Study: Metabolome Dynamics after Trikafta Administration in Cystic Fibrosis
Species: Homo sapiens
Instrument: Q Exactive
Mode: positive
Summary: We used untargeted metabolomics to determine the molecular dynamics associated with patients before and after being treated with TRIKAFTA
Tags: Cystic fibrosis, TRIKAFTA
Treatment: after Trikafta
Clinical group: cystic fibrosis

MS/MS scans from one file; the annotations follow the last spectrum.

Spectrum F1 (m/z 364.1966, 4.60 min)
	311.1483:11
	293.1376:9
	286.8221:4
	283.1542:6
	265.1436:8
	240.8806:4
	194.1740:4
	159.0292:10 "C6H7O5+"
	153.1273:82 "C10H17O+"
	141.0179:29 "C6H5O4+"
	137.1327:5 "C10H17+"
	135.1169:100 "C10H15+"
	113.0231:8
	107.0855:88 "C8H11+"
	105.0695:6 "C8H9+"
	95.0857:28 "C7H11+"
	95.0129:8 "C5H3O2+"
	93.0699:55 "C7H9+"
	91.0545:5 "C7H7+"
	85.0284:13 "C4H5O2+"
	81.0699:7 "C6H9+"
	69.0698:6 "C5H9+"
	58.0801:4
Spectrum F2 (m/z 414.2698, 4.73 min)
	177.1121:18 "C8H17O4+"
	175.0966:8 "C8H15O4+"
	133.0860:54 "C6H13O3+"
	131.0705:7 "C6H11O3+"
	89.0597:100 "C4H9O2+"
	87.0441:25 "C4H7O2+"
Spectrum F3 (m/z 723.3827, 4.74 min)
	292.1662:5 "C15H22N3O3+"
	279.1342:5 "C14H19N2O4+"
	195.1123:5 "C10H15N2O2+"
	155.0820:5 "C7H11N2O2+"
	127.0866:4 "C6H11N2O+"
	126.0551:8 "C6H8NO2+"
	120.0808:10 "C8H10N+"
	98.0599:8 "C5H8NO+"
	72.0809:11 "C4H10N+"
	70.0652:100 "C4H8N+"
Spectrum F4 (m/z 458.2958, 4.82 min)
	458.2966:4 "C20H44NO10+ precursor"
	177.1124:18 "C8H17O4+"
	133.0859:54 "C6H13O3+"
	131.0698:10 "C6H11O3+"
	89.0596:100 "C4H9O2+"
	87.0440:28 "C4H7O2+"
	73.0646:5 "C4H9O+"
Spectrum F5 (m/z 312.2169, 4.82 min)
	312.2165:70 "C17H30NO4+ precursor"
	253.1429:10 "C14H21O4+"
	123.1167:30 "C9H15+"
	85.0284:100 "C4H5O2+"
	81.0698:13 "C6H9+"
	67.0543:14 "C5H7+"
	60.0809:9 "C3H10N+"

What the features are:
F1 (364.1966): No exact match. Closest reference: 2-[(2E)-4-hydroxy-3,7-dimethylocta-2,6-dienoxy]-6-(hydroxymethyl)oxane-3,4,5-triol, CC(C)=CCC(O)C(C)=CCOC1OC(CO)C(O)C(O)C1O ([M+NH4]+ 350.2173), shifted by +13.9793 (+O -H2). (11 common, 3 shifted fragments) So [M+NH4]+ of C16H26O8. The link is tentative.
F2 (414.2698): Composition C18H40NO9+; not identified further.
Ranked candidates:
0.45 C=COCCOCCOCCOCCOCCOCCOCCOCCO as [M+NH4]+
0.21 NCCOCCOCCOCCOCCOCCOCCOCCOCCO as [M+H]+
0.04 CCCC(=O)OCCOCCOCCOCCOCCOCCOCCO as [M+NH4]+
0.30 none of these
F3 (723.3827): Composition C36H51N8O8+; not identified further.
F4 (458.2958): Likely formula C20H40O10 ([M+NH4]+, ion C20H44NO10+). Class: Organooxygen compounds.
Ranked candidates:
0.15 1,4,7,10,13,16,19,22,25,28-decaoxacyclotriacontane, C1COCCOCCOCCOCCOCCOCCOCCOCCOCCO1 as [M+NH4]+
0.11 NCCOCCOCCOCCOCCOCCOCCOCCOCCOCCO as [M+H]+
0.08 C=COCCOCCOCCOCCOCCOCCOCCOCCOCCO as [M+NH4]+ (in silico)
0.66 none of these
F5 (312.2169): Fragments are those of a acylcarnitine. Mass fits CAR 10:2, C17H29NO4, as [M+H]+. The chain is known only by its carbons and double bonds.
